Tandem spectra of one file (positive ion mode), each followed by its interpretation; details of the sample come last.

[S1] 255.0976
strong (>30%): 177.0659 [C9H9N2O2+ loss of C2H6O3] 223.0714 [C10H11N2O4+ loss of CH4O] 255.0975 [precursor]
medium (5-30%): 121.0763 [C7H9N2+] 149.0710 [C8H9N2O+] 167.0816 [C8H11N2O2+ loss of C3H4O3] 181.0608 [C8H9N2O3+ loss of C3H6O2] 195.0766 [C9H11N2O3+ loss of C2H4O2]
weak (<5%): 153.0659
Interpretation: Composition C11H15N2O5+; not identified further. RT = 1.8 min

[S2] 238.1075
strong (>30%): 132.0809 [C9H10N+] 192.1021 [C11H14NO2+ loss of CH2O2]
medium (5-30%): 219.1533
weak (<5%): 82.0488 105.0707 [C8H9+] 135.0806 [C9H11O+] 178.0863 [C10H12NO2+ loss of C2H4O2] 194.9412
Interpretation: C12H16NO4+; most likely C12H15NO4 as [M+H]+. No structure assigned. Class: Carboxylic acids and derivatives. RT = 1.8 min.
Possible structures for C12H15NO4 [M+H]+ (probability): 2-(2-carboxyethylamino)-3-phenylpropanoic acid, O=C(O)CCNC(Cc1ccccc1)C(=O)O (in silico): 0.22; not listed: 0.78

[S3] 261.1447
strong (>30%): 84.0449 [C4H6NO+] 86.0970 [C5H12N+] 132.1021 [C6H14NO2+]
medium (5-30%): 130.0501 [C5H8NO3+] 194.9414 198.1125 [C10H16NO3+ loss of CH5NO2] 212.9503 244.1183 [C11H18NO5+ loss of NH3]
weak (<5%): 86.0602 [C4H8NO+] 142.0500 [C6H8NO3+] 166.9450 169.0859 [C9H13O3+ loss of C2H8N2O2]
Interpretation: Putatively gamma-Glutamylleucine (C11H20N2O5, [M+H]+): CC(C)CC(NC(=O)CCC(N)C(=O)O)C(=O)O Isomers are not excluded. RT = 1.9 min

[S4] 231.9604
strong (>30%): 188.9421 [C5H4BrNO2+•] 203.9655 [C6H7BrNO2+ loss of CO] 231.9603 [precursor]
medium (5-30%): 110.0243 [C5H4NO2+] 166.9953 182.9898
weak (<5%): 56.0501 [C3H6N+] 98.0604 174.1283 209.0424 216.9377 221.2496
Interpretation: C7H7BrNO3+; most likely C7H6BrNO3 as [M+H]+. No structure assigned. RT = 2.0 min

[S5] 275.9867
strong (>30%): 229.9812 [C8H9BrNO2+ loss of CH2O2]
medium (5-30%): 151.0630 [C8H9NO2+•] 208.8830 212.9544 [C8H6BrO2+ loss of CH5NO2] 216.9489 226.8927 240.9502 [C9H6BrO3+ loss of H2O + NH3] 258.9593
weak (<5%): 110.0368 115.0927 224.8987
Interpretation: C9H11BrNO4+; most likely C9H10BrNO4 as [M+H]+. No structure assigned. RT = 2.1 min.
Possible structures for C9H10BrNO4 [M+H]+ (probability): 2-amino-3-(3-bromo-4,5-dihydroxyphenyl)propanoic acid, NC(Cc1cc(O)c(O)c(Br)c1)C(=O)O (in silico): 0.20; 2-amino-3-(2-bromo-4,5-dihydroxyphenyl)propanoic acid, NC(Cc1cc(O)c(O)cc1Br)C(=O)O: 0.05; 2-amino-3-(2-bromo-3,4-dihydroxyphenyl)propanoic acid, NC(Cc1ccc(O)c(O)c1Br)C(=O)O: 0.04; not listed: 0.71

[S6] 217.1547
strong (>30%): 84.0449 [C4H6NO+] 88.1126 [C5H14N+] 194.9424 200.1281 [C10H18NO3+ loss of NH3] 212.9512
medium (5-30%): 71.0862 [C5H11+] 98.0603 [C5H8NO+] 130.0501 [C5H8NO3+ loss of C5H13N] 166.9460 171.1491 [C9H19N2O+ loss of CH2O2] 184.9561 193.9477 217.1553 [precursor]
weak (<5%): 176.9321
Interpretation: C10H21N2O3+; most likely C10H20N2O3 as [M+H]+. No structure assigned. RT = 2.3 min.
Possible structures for C10H20N2O3 [M+H]+ (probability): 2-amino-5-oxo-5-(pentylamino)pentanoic acid, CCCCCNC(=O)CCC(N)C(=O)O: 0.16; CC(C)CCNC(=O)CCC(N)C(=O)O (in silico): 0.04; 2-amino-5-(2-methylbutylamino)-5-oxopentanoic acid, CCC(C)CNC(=O)CCC(N)C(=O)O (in silico): 0.03; not listed: 0.77

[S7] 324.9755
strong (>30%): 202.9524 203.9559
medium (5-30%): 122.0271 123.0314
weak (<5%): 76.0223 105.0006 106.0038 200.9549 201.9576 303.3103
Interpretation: Unassigned. RT = 2.4 min

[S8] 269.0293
strong (>30%): 251.0185 [C11H7O7+ loss of H2O]
medium (5-30%): 269.0299 [precursor]
weak (<5%): 62.9061 107.0133 135.0084 137.0235 [C7H5O3+] 153.0182
Interpretation: C11H9O8+; most likely C11H8O8 as [M+H]+. No structure assigned. RT = 2.6 min

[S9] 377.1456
strong (>30%): 243.0878 377.1455 [precursor]
medium (5-30%): 57.0342 [C3H5O+] 69.0341 [C4H5O+] 99.0446 [C5H7O2+] 172.0868 [C10H10N3+] 200.0819 [C11H10N3O+] 216.0770 [C11H10N3O2+] 359.1375
weak (<5%): 61.0291 [C2H5O2+] 71.0133 [C3H3O2+] 71.0497 [C4H7O+] 75.0447 [C3H7O2+] 81.0340 [C5H5O+]
Interpretation: C17H20N4O6, seen as [M+H]+. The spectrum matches Riboflavin, Cc1cc2nc3c(=O)[nH]c(=O)nc-3n(CC(O)C(O)C(O)CO)c2cc1C (MSI level 2). RT = 3.1 min

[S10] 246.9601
strong (>30%): 125.0236 [C6H5O3+] 203.9416 [C6H5BrO3+•] 218.9652 [C7H8BrO3+ loss of CO] 246.9600 [precursor]
medium (5-30%): 68.9976 [C3HO2+] 69.0341 [C4H5O+] 153.0189 [C7H5O4+ loss of CH3Br]
weak (<5%): 83.0132 85.0289 97.0293 [C5H5O2+] 110.0007 171.0299 186.9388 203.9196
Interpretation: C8H8BrO4+; most likely C8H7BrO4 as [M+H]+. No structure assigned. Class: Organooxygen compounds. RT = 3.3 min.
Possible structures for C8H7BrO4 [M+H]+ (probability): 5-bromo-2,3-dimethoxycyclohexa-2,5-diene-1,4-dione, COC1=C(OC)C(=O)C(Br)=CC1=O: 0.16; 3-bromo-2,5-dimethoxycyclohexa-2,5-diene-1,4-dione, COC1=CC(=O)C(OC)=C(Br)C1=O: 0.14; COC1=CC(=O)C(Br)=C(OC)C1=O (in silico): 0.03; not listed: 0.67

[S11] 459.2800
strong (>30%): 89.0602 [C4H9O2+ (piece *CCOCCO)] 133.0861 [C6H13O3+ (piece *CCOCCOCCO)]
medium (5-30%): 87.0446 [C4H7O2+]
weak (<5%): 107.0703 177.1127 257.7224 280.8626 303.3181 356.8285 380.8091
Interpretation: C20H42O11, seen as [M+H]+; assigned to decaethylene glycol, OCCOCCOCCOCCOCCOCCOCCOCCOCCOCCO. RT = 3.3 min.
Possible structures for C20H42O11 [M+H]+ (probability): decaethylene glycol, OCCOCCOCCOCCOCCOCCOCCOCCOCCOCCO: 0.90; not listed: 0.10

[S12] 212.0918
strong (>30%): 152.0706 [C8H10NO2+ loss of C2H4O2] 194.0814 [C10H12NO3+ loss of H2O]
medium (5-30%): 91.0547 [C7H7+] 134.0598 [C8H8NO+ loss of C2H6O3] 148.0751 [C9H10NO+ loss of CH2O2 + H2O] 166.0860 [C9H12NO2+ loss of CH2O2] 212.0932 [precursor]
weak (<5%): 94.0653 96.0810 [C6H10N+] 113.9641 122.0964 [C8H12N+ loss of C2H2O4] 124.0760 [C7H10NO+ loss of C3H4O3] 149.8743 161.9348
Interpretation: C10H14NO4+; most likely C10H13NO4 as [M+H]+. No structure assigned. RT = 3.6 min

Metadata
Source given for the study: environmental samples
Acquired on: Q Exactive HF
Preparation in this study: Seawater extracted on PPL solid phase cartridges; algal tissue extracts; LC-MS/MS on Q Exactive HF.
Sample: setting: kelp forest site 1; material: algal tissue extract
Dataset: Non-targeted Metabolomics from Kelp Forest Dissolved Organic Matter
